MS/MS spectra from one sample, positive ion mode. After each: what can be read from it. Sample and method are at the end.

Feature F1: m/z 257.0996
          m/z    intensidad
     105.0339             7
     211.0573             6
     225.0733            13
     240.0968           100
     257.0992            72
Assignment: Likely formula C16H16OS ([M+H]+, ion C16H17OS+). Estimated probability 0.90. RT = 582 s.
Possible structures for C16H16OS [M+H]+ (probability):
  0.04 3-ethyl-8-methyl-6H-benzo[c]thiochromene 5-oxide, CCc1ccc2c(c1)S(=O)Cc1cc(C)ccc1-2
  0.03 2,9,9-trimethylthioxanthene 10-oxide, Cc1ccc2c(c1)C(C)(C)c1ccccc1S2=O
  0.03 CCc1ccc2c(c1)S(=O)c1cc(CC)ccc1-2 (in silico)
  0.90 other

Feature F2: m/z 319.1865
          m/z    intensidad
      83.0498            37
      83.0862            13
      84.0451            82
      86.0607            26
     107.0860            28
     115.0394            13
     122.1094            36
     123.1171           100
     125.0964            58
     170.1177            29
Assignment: Ion formula probably C14H27N2O6+. This ion alone may not settle the call. Estimated probability 0.86. RT = 583 s

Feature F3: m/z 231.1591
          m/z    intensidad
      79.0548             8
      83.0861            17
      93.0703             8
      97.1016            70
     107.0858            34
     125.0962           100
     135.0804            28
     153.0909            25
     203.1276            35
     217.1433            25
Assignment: Peaks explained: 135.0804 C9H11O+, 125.0962 C8H13O+, 107.0858 C8H11+, 97.1016 C7H13+. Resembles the [M+H]+ spectrum of Azelaic acid (O=C(O)CCCCCCCC(=O)O, m/z 189.1121); the precursor differs by +C3H6. 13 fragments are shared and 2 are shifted. Formula C12H22O4, [M+H]+. The formula is firmer than the structure. RT = 586 s

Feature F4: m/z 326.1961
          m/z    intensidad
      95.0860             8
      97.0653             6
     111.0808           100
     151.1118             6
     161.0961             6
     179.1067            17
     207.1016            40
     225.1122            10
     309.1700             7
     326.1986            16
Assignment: Ion formula probably C17H28NO5+. Estimated probability 0.88. RT = 587 s

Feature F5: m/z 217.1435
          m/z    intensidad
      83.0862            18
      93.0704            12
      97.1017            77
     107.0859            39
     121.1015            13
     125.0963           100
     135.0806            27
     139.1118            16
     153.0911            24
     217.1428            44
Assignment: Fragments: 153.0911 C9H13O2+, 135.0806 C9H11O+, 125.0963 C8H13O+, 107.0859 C8H11+, 97.1017 C7H13+, 83.0862 C6H11+. The ion is C11H21O4+. May be an in-source fragment. Estimated probability 1.00. Possibly an in-source product of F3. RT = 587 s

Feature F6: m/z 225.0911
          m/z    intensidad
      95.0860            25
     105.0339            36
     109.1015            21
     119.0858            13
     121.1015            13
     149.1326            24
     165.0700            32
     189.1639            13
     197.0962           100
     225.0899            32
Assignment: The ion is C15H13O2+. Estimated probability 0.99. RT = 588 s

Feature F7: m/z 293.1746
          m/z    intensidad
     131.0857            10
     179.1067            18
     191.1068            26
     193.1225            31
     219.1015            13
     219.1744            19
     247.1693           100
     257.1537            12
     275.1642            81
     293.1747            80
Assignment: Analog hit: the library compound | CC(C(=O)O)=C1CCC2(C)CCC(=O)C(C)C2C1=O | [M+H]+ | delta +28.0313 | +C2H4. 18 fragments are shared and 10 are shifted. Likely C17H24O4, observed as [M+H]+. The scaffold is a hypothesis. RT = 589 s

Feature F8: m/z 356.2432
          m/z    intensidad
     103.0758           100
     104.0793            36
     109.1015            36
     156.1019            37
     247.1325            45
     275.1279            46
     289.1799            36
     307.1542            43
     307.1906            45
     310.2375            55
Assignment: The ion is C19H34NO5+. Estimated probability 0.97. RT = 590 s

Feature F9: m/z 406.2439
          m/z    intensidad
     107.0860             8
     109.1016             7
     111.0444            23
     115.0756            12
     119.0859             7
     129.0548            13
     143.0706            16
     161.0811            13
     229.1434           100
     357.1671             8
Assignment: Likely formula C19H32O8 ([M+NH4]+, ion C19H36NO8+). Estimated probability 0.94. RT = 591 s

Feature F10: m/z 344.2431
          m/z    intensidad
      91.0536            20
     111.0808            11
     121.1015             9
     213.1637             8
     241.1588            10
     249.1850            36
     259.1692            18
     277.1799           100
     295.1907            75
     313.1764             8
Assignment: Likely formula C18H30O5 ([M+NH4]+, ion C18H34NO5+). Estimated probability 0.97. RT = 591 s

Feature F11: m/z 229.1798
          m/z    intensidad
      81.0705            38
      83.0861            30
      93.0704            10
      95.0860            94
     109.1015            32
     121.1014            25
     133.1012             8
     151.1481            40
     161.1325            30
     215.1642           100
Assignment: Main product ions: 215.1642 C12H23O3+, 151.1481 C11H19+, 95.0860 C7H11+, 81.0705 C6H9+. Likely formula C13H24O3 ([M+H]+, ion C13H25O3+). Estimated probability 0.99. RT = 593 s

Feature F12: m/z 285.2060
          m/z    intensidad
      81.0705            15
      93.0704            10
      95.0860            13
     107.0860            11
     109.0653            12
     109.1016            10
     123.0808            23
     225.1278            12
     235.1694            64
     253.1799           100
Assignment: Likely formula C16H28O4 ([M+H]+, ion C16H29O4+). Estimated probability 0.91. RT = 593 s

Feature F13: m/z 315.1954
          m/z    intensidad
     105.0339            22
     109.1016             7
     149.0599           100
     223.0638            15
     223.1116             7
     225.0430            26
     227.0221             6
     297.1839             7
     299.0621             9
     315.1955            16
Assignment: The ion is C20H27O3+. Estimated probability 1.00. RT = 594 s

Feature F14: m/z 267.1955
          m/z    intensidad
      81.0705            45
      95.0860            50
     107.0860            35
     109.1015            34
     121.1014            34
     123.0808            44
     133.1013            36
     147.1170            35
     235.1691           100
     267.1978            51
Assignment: No annotation. RT = 595 s

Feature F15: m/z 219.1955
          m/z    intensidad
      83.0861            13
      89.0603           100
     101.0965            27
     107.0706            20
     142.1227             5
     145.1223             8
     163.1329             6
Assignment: The ion is C12H27O3+. Class: Organooxygen compounds. Estimated probability 1.00. RT = 595 s

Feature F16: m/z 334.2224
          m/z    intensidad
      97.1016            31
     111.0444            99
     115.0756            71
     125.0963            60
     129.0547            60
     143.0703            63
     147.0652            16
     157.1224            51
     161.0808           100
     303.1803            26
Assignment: The ion is C16H32NO6+. Estimated probability 1.00. RT = 595 s

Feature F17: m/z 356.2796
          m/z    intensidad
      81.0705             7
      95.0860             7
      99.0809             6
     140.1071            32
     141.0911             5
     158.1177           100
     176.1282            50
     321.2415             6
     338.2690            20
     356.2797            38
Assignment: Fragments: 176.1282 C8H18NO3+, 158.1177 C8H16NO2+, 140.1071 C8H14NO+. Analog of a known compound (CC(C)CC1NC(=O)CCCCCCCC(C)OC(=O)CC1O); mass difference +28.0313, +C2H4. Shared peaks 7, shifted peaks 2. So [M+H]+ of C20H37NO4. Treat the relationship as a lead only. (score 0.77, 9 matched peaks). RT = 596 s

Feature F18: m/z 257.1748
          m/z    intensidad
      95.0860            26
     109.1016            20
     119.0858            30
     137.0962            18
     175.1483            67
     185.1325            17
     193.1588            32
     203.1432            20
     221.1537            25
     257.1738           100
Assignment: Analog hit: Dodecanedioic acid | O=C(O)CCCCCCCCCCC(=O)O | [M+H]+ | delta +26.0157 | +C2H2. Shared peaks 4, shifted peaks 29. Ion C14H25O4+, neutral C14H24O4. Probably C2H2 more (two carbons and a double bond); the site is not known. The link is tentative. RT = 598 s

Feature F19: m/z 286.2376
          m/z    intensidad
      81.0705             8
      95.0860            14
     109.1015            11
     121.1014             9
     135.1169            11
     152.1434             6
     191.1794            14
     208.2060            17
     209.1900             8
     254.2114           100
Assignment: Assigned ions: 254.2114 C15H28NO2+, 208.2060 C14H26N+. The ion is C16H32NO3+. Estimated probability 1.00. RT = 598 s

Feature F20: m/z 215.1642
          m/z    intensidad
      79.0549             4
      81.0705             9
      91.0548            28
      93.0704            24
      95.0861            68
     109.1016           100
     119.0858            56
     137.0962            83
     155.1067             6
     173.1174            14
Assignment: Likely formula C12H22O3 ([M+H]+, ion C12H23O3+). Estimated probability 0.96. RT = 599 s.
Possible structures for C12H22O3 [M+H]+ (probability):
  0.09 propyl 9-oxononanoate, CCCOC(=O)CCCCCCCC=O
  0.05 propyl 8-oxononanoate, CCCOC(=O)CCCCCCC(C)=O
  0.86 other

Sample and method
Source given for the study: environmental samples
Instrument: Q Exactive
Preparation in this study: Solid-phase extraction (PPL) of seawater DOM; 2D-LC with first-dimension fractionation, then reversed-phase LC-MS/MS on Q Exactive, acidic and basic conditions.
This injection: method: acidic mobile phase; setting: surface seawater, pier; material: seawater dissolved organic matter
Title: 2D-DOM I
Keywords: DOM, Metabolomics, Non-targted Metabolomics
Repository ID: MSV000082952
